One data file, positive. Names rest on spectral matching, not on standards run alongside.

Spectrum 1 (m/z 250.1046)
250.1049  100 <C11H17NNaO4+ (precursor)>
136.0367  27 <C5H7NNaO2+>
149.0599  15 <C9H9O2+>
233.1542  6
227.0594  5
107.0855  4 <C8H11+>
84.0807  3 <C5H10N+>
81.0699  3 <C6H9+>
119.0858  3 <C9H11+>
137.0597  3 <C8H9O2+>
135.0802  3 <C9H11O+>
95.0855  3 <C7H11+>
Result: Ion C11H17NNaO4+, likely [M+Na]+ of C11H17NO4; structure open. Elutes at 194 s.

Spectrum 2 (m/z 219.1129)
120.0807  100 <C8H10N+ (loss of C4H5NO2)>
219.1134  14 <C12H15N2O2+ (precursor)>
146.0965  12 <C10H12N+ (loss of C2H3NO2)>
191.1179  11 <C11H15N2O+ (loss of CO)>
174.0919  6 <C11H12NO+ (loss of CH3NO)>
121.0837  4
Result: Ion formula C12H15N2O2+; adduct and structure open. Class: Carboxylic acids and derivatives. Elutes at 137 s.
Possible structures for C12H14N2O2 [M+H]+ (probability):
  Cyclo(L-Phe-Ala), CC1NC(=O)C(Cc2ccccc2)NC1=O: 0.46
  none of these: 0.54

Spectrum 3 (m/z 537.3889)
84.0808  100 <C5H10N+>
129.1018  70 <C6H13N2O+>
147.1125  61 <C6H15N2O2+>
537.3910  56 <C30H53N2O6+ (precursor)>
130.0861  55 <C6H12NO2+>
519.3775  13 <C30H51N2O5+ (loss of H2O)>
501.3668  10 <C30H49N2O4+ (loss of 2 H2O)>
229.7476  7
101.1073  7 <C5H13N2+>
86.0965  6 <C5H12N+>
Result: Ion C30H53N2O6+, likely [M+H]+ of C30H52N2O6; structure open. Class: Steroids and steroid derivatives. Elutes at 217 s.
Possible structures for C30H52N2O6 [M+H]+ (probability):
  Lys-bMCA, CC(CCC(=O)NC(CCCCN)C(=O)O)C1CCC2C3C(O)C(O)C4CC(O)CCC4(C)C3CCC12C (in silico): 0.07
  Lys-CA, CC(CCC(=O)NC(CCCCN)C(=O)O)C1CCC2C3C(O)CC4CC(O)CCC4(C)C3CC(O)C12C: 0.05
  none of these: 0.88

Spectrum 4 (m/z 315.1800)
315.1823  100 <C17H23N4O2+ (precursor)>
130.0649  98 <C9H8N+>
298.1540  70 <C17H20N3O2+ (loss of NH3)>
167.0818  38 <C8H11N2O2+>
169.0969  38 <C8H13N2O2+>
70.0656  30 <C4H8N+>
110.0715  30 <C5H8N3+>
84.0811  19 <C5H10N+>
72.0811  12 <C4H10N+>
132.0807  11 <C9H10N+>
186.1236  10 <C8H16N3O2+>
172.0973  10
129.1024  10 <C6H13N2O+>
108.0442  9 <C6H6NO+>
Result: Ion C17H23N4O2+, likely [M+H]+ of C17H22N4O2; structure open. Elutes at 41 s.

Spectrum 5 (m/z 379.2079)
114.0912  100 <C6H12NO+>
259.1647  59 <C12H23N2O4+>
72.0810  49 <C4H10N+>
86.0965  18 <C5H12N+>
84.0808  9 <C5H10N+>
217.1538  8 <C10H21N2O3+>
70.0655  7 <C4H8N+>
221.8694  5
270.0607  4
140.1602  4
161.9635  4
55.0544  4 <C4H7+>
Result: Ion C16H31N2O8+, likely [M+H]+ of C16H30N2O8; structure open. Elutes at 134 s.

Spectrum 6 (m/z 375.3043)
375.3031  100 <C28H39+ (precursor)>
293.2265  34 <C22H29+ (loss of C6H10)>
81.0701  12 <C6H9+>
305.2260  9 <C23H29+ (loss of C5H10)>
279.2108  9 <C21H27+ (loss of C7H12)>
187.1482  7 <C14H19+>
121.1011  7 <C9H13+>
119.0855  7 <C9H11+>
145.1008  7 <C11H13+>
185.8364  6
107.0851  6 <C8H11+>
109.1116  6
95.0862  6 <C7H11+>
56.9806  5
Result: Tentative composition C28H39+. Elutes at 368 s.

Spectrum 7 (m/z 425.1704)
187.0390  100 <C11H7O3+>
425.1701  65 <C23H25N2O6+ (precursor)>
242.0446  54 <C13H8NO4+>
309.0751  46 <C18H13O5+>
72.0809  37 <C4H10N+>
408.1444  35 <C23H22NO6+ (loss of NH3)>
86.0964  29 <C5H12N+>
284.0910  21 <C16H14NO4+>
84.0807  9 <C5H10N+>
70.0655  9 <C4H8N+>
213.1241  8 <C10H17N2O3+>
371.1653  7
164.1069  6 <C10H14NO+>
130.0859  5 <C6H12NO2+>
Result: Ion formula C23H25N2O6+; adduct and structure open. Elutes at 154 s.

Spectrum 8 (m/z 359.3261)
324.2891  100 <C20H38NO2+ (loss of H2O + NH3)>
341.3159  80 <C20H41N2O2+ (loss of H2O)>
359.3266  60 <C20H43N2O3+ (precursor)>
72.0809  50 <C4H10N+>
95.0854  15 <C7H11+>
125.0963  12 <C8H13O+>
295.2063  10
81.0699  9 <C6H9+>
79.0543  9 <C6H7+>
246.8169  9
97.1016  8 <C7H13+>
93.0698  8 <C7H9+>
132.0312  8
214.0447  7
Result: Ion C20H43N2O3+, likely [M+H]+ of C20H42N2O3; structure open. Class: Fatty Acyls. Elutes at 281 s.
Possible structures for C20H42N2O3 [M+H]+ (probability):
  NCCCCNC(=O)CCCCCCCCC(O)CCCCCCO (in silico): 0.07
  NCCCCNC(=O)CCCCCCCC(O)CCCCCCCO (in silico): 0.06
  none of these: 0.87

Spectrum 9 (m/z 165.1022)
165.1021  100 <C9H13N2O+ (precursor)>
120.0806  83 <C8H10N+ (loss of CH3NO)>
142.9665  24
123.0439  14
139.0863  11 <C7H11N2O+ (loss of C2H2)>
91.0539  6 <C7H7+ (loss of C2H6N2O)>
119.0855  5
80.0495  4 <C5H6N+ (loss of C4H7NO)>
95.0489  4 <C6H7O+ (loss of C3H6N2)>
147.0807  3
Result: Ion formula C9H13N2O+; adduct and structure open. Elutes at 48 s.
Possible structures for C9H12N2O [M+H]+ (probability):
  NC(=O)C(N)Cc1ccccc1: 0.35
  none of these: 0.65

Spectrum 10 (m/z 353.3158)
353.3153  100 <C21H41N2O2+ (precursor)>
128.1067  48 <C7H14NO+>
171.1489  42 <C9H19N2O+>
335.1661  28
333.1498  20
335.3033  4
253.2266  4 <C15H29N2O+>
55.0545  3 <C4H7+>
336.1677  3
334.1530  3
331.1320  3
83.0852  3 <C6H11+>
248.8175  2
177.1482  2
Result: Ion formula C21H41N2O2+; adduct and structure open. Elutes at 387 s.

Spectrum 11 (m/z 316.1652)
298.1540  100 <C17H20N3O2+ (loss of H2O)>
316.1648  51 <C17H22N3O3+ (precursor)>
157.0759  37 <C10H9N2+>
175.0865  35 <C10H11N2O+>
171.1126  33 <C8H15N2O2+>
86.0964  29 <C5H12N+>
270.1598  27 <C16H20N3O+ (loss of CH2O2)>
243.1493  26 <C15H19N2O+ (loss of C2H3NO2)>
146.0601  22 <C9H8NO+>
183.1132  14 <C9H15N2O2+>
155.1173  13 <C8H15N2O+>
130.0650  13 <C9H8N+>
158.0607  11 <C10H8NO+>
84.0810  9 <C5H10N+>
Result: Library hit: CC(C)CC1NC(=O)C2CC3(O)c4ccccc4NC3N2C1=O; C17H21N3O3; [M+H]+. No standard was run, so an isomer is possible. Belongs to Indoles and derivatives. Elutes at 204 s.

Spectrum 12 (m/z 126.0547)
84.0444  100 <C4H6NO+ (loss of C2H2O)>
126.0549  19 <C6H8NO2+ (precursor)>
96.0443  16 <C5H6NO+ (loss of CH2O)>
84.0808  10
98.0599  9 <C5H8NO+ (loss of CO)>
81.0529  9
84.9596  8
80.0496  7 <C5H6N+ (loss of CH2O2)>
97.0474  7
109.0283  7 <C6H5O2+ (loss of NH3)>
81.0336  7 <C5H5O+ (loss of CH3NO)>
70.0654  6 <C4H8N+ (loss of C2O2)>
56.0499  4 <C3H6N+ (loss of C3H2O2)>
69.0337  4 <C4H5O+ (loss of C2H3NO)>
Result: Ion formula C6H8NO2+; adduct and structure open. Elutes at 19 s.

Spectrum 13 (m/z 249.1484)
231.1376  100 <C15H19O2+ (loss of H2O)>
249.1466  96 <C15H21O3+ (precursor)>
189.1271  81 <C13H17O+ (loss of C2H4O2)>
203.1426  47 <C14H19O+ (loss of CH2O2)>
185.1325  27 <C14H17+ (loss of CH2O2 + H2O)>
150.1279  26
145.1010  21 <C11H13+>
221.1533  21 <C14H21O2+ (loss of CO)>
161.1325  19 <C12H17+ (loss of C3H4O3)>
105.0698  12 <C8H9+>
119.0858  11 <C9H11+>
91.0542  9
143.0855  9 <C11H11+>
107.0855  9 <C8H11+>
Result: Level 3: C15H20O3 | [M+H]+ | Terrecyclic Acid or isomer | C=C1C(=O)CC2C3CCC(C(=O)O)C12CC3(C)C The isomer Haageanolide (C=C1C(=O)OC2C=C(C)CCC=C(C)C(O)CC12) fits about as well. Compound class: Lipids and lipid-like molecules > Prenol lipids. Elutes at 178 s.

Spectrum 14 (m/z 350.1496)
332.1387  100 <C20H18N3O2+ (loss of H2O)>
350.1533  42 <C20H20N3O3+ (precursor)>
205.0971  41 <C11H13N2O2+>
157.0755  39 <C10H9N2+>
120.0803  38 <C8H10N+>
304.1445  35 <C19H18N3O+ (loss of CH2O2)>
130.0650  32 <C9H8N+>
189.1021  29 <C11H13N2O+>
175.0873  27 <C10H11N2O+>
333.1422  12
158.0597  12 <C10H8NO+>
217.0959  11
114.0424  10
277.1342  9 <C18H17N2O+ (loss of C2H3NO2)>
Result: Ion C20H20N3O3+, likely [M+H]+ of C20H19N3O3; structure open. Elutes at 222 s.
Possible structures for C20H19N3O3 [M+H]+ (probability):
  O=C1NC(Cc2ccccc2)C(=O)N2C1CC1(O)c3ccccc3NC21: 0.50
  O=C1NC(Cc2cn(O)c3ccccc23)C(=O)NC1Cc1ccccc1: 0.06
  none of these: 0.44

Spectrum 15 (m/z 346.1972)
72.0810  100 <C4H10N+>
86.0965  29 <C5H12N+>
229.1191  12 <C10H17N2O4+>
217.1549  10 <C10H21N2O3+>
70.0657  7 <C4H8N+>
76.0506  5
Result: Ion C15H28N3O6+, likely [M+H]+ of C15H27N3O6; structure open. Class: Carboxylic acids and derivatives. Elutes at 73 s.

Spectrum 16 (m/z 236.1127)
138.0548  100 <C7H8NO2+ (loss of C2H10O4)>
84.0807  66 <C5H10N+>
123.0788  66
126.0547  65 <C6H8NO2+>
122.0234  63 <C6H4NO2+>
227.0080  50
218.1027  49 <C9H16NO5+ (loss of H2O)>
70.0653  44 <C4H8N+>
144.0654  44 <C6H10NO3+ (loss of C3H8O3)>
190.1438  37
72.0809  36 <C4H10N+>
84.9598  35
110.0711  32
84.0443  32 <C4H6NO+>
Result: Ion C9H18NO6+, likely [M+H]+ of C9H17NO6; structure open. Class: Organooxygen compounds. Elutes at 21 s.
Possible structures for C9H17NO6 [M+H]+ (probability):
  COC1C(O)C(CO)OC(O)C1NC(C)=O: 0.09
  Methyl 2-acetamido-2-deoxy-glucopyranoside, COC1OC(CO)C(O)C(O)C1NC(C)=O: 0.05
  none of these: 0.86

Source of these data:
Sample origin: Mus musculus
Instrument: Q Exactive
Time: post stress
Material: stool
Treatment: BBS (control)
Latitude and longitude as deposited: 42.06 N, 87.67 W
Strain: C57BL/6N
Extract: methanol-water (1:1)
Method: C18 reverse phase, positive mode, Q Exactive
Sleep: sleep deprivation
Data set: ONR Primary - Stool
